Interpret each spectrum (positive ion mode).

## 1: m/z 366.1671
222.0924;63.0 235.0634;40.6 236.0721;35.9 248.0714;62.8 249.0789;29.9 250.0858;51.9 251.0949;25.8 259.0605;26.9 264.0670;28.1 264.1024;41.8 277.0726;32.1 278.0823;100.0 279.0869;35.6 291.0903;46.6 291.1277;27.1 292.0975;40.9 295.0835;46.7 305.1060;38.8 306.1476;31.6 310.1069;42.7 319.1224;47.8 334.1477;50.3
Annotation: The ion is C22H24NO4+. Elutes at 5.5 min.
Peak formulas, by exact mass: m/z 222.0924 C15H12NO+; m/z 236.0721 C15H10NO2+; m/z 248.0714 C16H10NO2+; m/z 250.0858 C16H12NO2+; m/z 264.0670 C16H10NO3+; m/z 264.1024 C17H14NO2+; m/z 278.0823 C17H12NO3+ loss of C5H12O; m/z 292.0975 C18H14NO3+ loss of C4H10O; m/z 306.1476 C20H20NO2+ loss of C2H4O2; m/z 310.1069 C18H16NO4+ loss of C4H8; m/z 334.1477 C21H20NO3+ loss of CH4O

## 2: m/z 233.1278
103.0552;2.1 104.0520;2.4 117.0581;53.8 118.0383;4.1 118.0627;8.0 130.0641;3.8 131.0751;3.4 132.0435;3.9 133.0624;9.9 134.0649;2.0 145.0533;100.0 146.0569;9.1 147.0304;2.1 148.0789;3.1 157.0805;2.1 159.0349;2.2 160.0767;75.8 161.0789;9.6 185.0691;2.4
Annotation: Likely formula C13H16N2O2 ([M+H]+, ion C13H17N2O2+). Class: Indoles and derivatives. Elutes at 3.2 min.
Peak formulas, by exact mass: m/z 160.0767 C10H10NO+ loss of C3H7NO

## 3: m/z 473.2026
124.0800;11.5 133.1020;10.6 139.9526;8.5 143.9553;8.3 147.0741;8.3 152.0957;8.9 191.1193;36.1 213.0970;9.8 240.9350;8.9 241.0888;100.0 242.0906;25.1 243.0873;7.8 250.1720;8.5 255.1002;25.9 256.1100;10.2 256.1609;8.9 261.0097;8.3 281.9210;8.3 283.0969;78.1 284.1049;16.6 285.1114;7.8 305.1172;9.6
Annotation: Level 3: C28H28N2O5 | [M+H]+ | Cc1oc2cc3oc(=O)c(CCC(=O)N4CC5CC(C4)c4cccc(=O)n4C5)c(C)c3cc2c1C or isomer The spectrum does not separate it from Cc1coc2c(C)c3oc(=O)c(CCC(=O)N4CC5CC(C4)c4cccc(=O)n4C5)c(C)c3cc12. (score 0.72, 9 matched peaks). Elutes at 4.7 min.
Peak formulas, by exact mass: m/z 191.1193 C11H15N2O+; m/z 283.0969 C17H15O4+

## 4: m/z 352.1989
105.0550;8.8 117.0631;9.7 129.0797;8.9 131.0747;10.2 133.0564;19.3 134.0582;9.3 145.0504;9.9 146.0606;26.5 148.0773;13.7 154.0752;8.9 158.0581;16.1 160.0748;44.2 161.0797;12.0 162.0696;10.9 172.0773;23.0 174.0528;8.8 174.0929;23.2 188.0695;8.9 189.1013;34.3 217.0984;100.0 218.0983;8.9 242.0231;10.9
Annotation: [M+H]+ of C21H25N3O2; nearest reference CC(C)c1ccc(NC(=O)N2CC3CC(C2)c2cccc(=O)n2C3)cc1, or a close isomer. Elutes at 4.4 min.
Peak formulas, by exact mass: m/z 146.0606 C9H8NO+; m/z 148.0773 C9H10NO+; m/z 160.0748 C10H10NO+; m/z 172.0773 C11H10NO+; m/z 174.0929 C11H12NO+; m/z 188.0695 C11H10NO2+; m/z 189.1013 C11H13N2O+; m/z 217.0984 C12H13N2O2+; m/z 218.0983 C16H12N+

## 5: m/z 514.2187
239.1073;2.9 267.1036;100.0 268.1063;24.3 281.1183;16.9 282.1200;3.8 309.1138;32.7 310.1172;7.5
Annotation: Level 2: C31H31NO6 | [M+H]+ | Cc1c(CCC(=O)N2CCC(C(=O)O)(c3ccccc3)CC2)c(=O)oc2cc3oc4c(c3cc12)CCCC4. Elutes at 5.8 min.
Peak formulas, by exact mass: m/z 239.1073 C16H15O2+; m/z 267.1036 C17H15O3+ (piece *Cc1c(C)c2cc3c4c(oc3cc2oc1=O)CCCC4); m/z 281.1183 C18H17O3+ (piece *CCc1c(C)c2cc3c4c(oc3cc2oc1=O)CCCC4); m/z 309.1138 C19H17O4+ (piece *C(=O)CCc1c(C)c2cc3c4c(oc3cc2oc1=O)CCCC4)

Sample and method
Mass spectrometer: maXis
Preparation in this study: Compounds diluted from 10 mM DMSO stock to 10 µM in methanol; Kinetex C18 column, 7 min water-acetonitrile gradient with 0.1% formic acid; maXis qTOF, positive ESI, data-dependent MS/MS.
Run type: standard
Method: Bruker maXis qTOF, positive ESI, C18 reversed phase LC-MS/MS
Title: NIH Natural Products Library
